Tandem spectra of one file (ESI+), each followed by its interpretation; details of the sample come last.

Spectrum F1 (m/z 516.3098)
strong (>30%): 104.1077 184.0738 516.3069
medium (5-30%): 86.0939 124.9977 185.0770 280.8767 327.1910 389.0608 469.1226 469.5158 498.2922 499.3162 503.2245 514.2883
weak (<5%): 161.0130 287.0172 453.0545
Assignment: Lipid: LPC 18:4 (C26H46NO7P, [M+H]+). The chain is known only by its carbons and double bonds. Retention time: 6.2 min.
Peaks:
516.3069: C26H47NO7P+ (precursor)
184.0738: C5H15NO4P+
104.1077: C5H14NO+

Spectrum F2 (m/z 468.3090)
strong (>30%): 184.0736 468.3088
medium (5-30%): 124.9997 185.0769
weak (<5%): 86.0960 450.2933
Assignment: Composition C22H47NO7P+; not identified further. Likely class: Glycerophospholipids. (p = 1.00). Retention time: 6.2 min.
Peaks:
468.3088: C22H47NO7P+ (precursor)
184.0736: C5H15NO4P+
124.9997: C2H6O4P+

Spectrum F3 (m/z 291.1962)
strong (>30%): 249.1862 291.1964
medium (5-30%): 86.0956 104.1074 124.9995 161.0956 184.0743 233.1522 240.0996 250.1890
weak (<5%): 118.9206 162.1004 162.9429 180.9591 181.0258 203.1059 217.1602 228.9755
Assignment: Composition C18H27O3+; not identified further. (p = 0.99). Retention time: 6.9 min.
Possible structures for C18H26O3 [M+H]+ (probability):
Octinoxate, CCCCC(CC)COC(=O)C=Cc1ccc(OC)cc1, p=0.26
COc1cc(C)c(OC(C)=O)c2c1C(C)CCC2C(C)C, p=0.11
something else, p=0.63
Peaks:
291.1964: C18H27O3+ (precursor)
249.1862: C16H25O2+
203.1059: C13H15O2+
161.0956: C11H13O+

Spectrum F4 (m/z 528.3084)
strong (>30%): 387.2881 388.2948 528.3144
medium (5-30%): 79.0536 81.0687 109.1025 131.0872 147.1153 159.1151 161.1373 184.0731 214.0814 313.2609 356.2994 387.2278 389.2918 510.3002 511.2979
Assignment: The ion is best explained as C27H47NO7P+. Retention time: 7.2 min.
Peaks:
528.3144: C27H47NO7P+ (precursor)
510.3002: C27H45NO6P+
387.2881: C25H39O3+
387.2278: C20H36O5P+
184.0731: C5H15NO4P+
79.0536: C6H7+

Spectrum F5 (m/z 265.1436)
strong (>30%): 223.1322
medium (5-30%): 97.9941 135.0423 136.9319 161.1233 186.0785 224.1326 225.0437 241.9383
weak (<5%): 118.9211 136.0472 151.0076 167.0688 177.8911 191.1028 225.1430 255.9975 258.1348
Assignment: Composition C15H21O4+; not identified further. (p = 0.92). Retention time: 6.8 min.
Peaks:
223.1322: C13H19O3+

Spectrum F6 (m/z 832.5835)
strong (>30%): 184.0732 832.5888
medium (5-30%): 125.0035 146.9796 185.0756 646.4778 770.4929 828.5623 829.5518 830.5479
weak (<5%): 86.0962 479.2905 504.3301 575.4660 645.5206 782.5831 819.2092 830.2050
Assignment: C48H83NO8P+; most likely C48H82NO8P as [M+H]+. No structure assigned. Likely class: Glycerophospholipids. (p = 0.93). Retention time: 8.6 min.
Peaks:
832.5888: C48H83NO8P+ (precursor)
646.4778: C35H69NO7P+
479.2905: C27H44O5P+
184.0732: C5H15NO4P+

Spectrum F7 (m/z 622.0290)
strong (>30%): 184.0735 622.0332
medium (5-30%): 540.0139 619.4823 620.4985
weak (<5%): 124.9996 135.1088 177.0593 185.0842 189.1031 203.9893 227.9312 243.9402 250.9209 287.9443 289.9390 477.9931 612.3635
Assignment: No confident match or formula. Retention time: 9.1 min.

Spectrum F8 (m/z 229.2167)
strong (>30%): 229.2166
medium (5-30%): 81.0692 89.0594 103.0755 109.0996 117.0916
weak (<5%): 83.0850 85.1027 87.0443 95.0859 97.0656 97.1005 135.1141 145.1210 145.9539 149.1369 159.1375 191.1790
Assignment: Composition C14H29O2+; not identified further. (p = 0.99). Retention time: 9.0 min.
Possible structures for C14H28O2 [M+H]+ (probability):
Methyl tridecanoate, CCCCCCCCCCCCC(=O)OC, p=0.22
Ethyl dodecanoate, CCCCCCCCCCCC(=O)OCC, p=0.07
Dodecyl acetate, CCCCCCCCCCCCOC(C)=O, p=0.04
something else, p=0.67
Peaks:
229.2166: C14H29O2+ (precursor)
159.1375: C9H19O2+
117.0916: C6H13O2+
103.0755: C5H11O2+
97.1005: C7H13+
97.0656: C6H9O+
95.0859: C7H11+
87.0443: C4H7O2+
83.0850: C6H11+
81.0692: C6H9+

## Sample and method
Sample origin: Homo sapiens
MS platform: maXis 4G
Preparation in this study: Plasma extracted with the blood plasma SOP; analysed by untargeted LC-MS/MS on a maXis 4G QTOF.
Study design: Blood plasma from a twin cohort with healthy individuals and patients with liver cirrhosis (NAFLD), plus mouse samples from germ-free and specific-pathogen-free animals, profiled by untargeted LC-MS metabolomics. The design supports comparing cirrhosis with healthy plasma.
Clinical group: healthy
Material: blood plasma
Data set: Nobel twin study blood plasma
Accession: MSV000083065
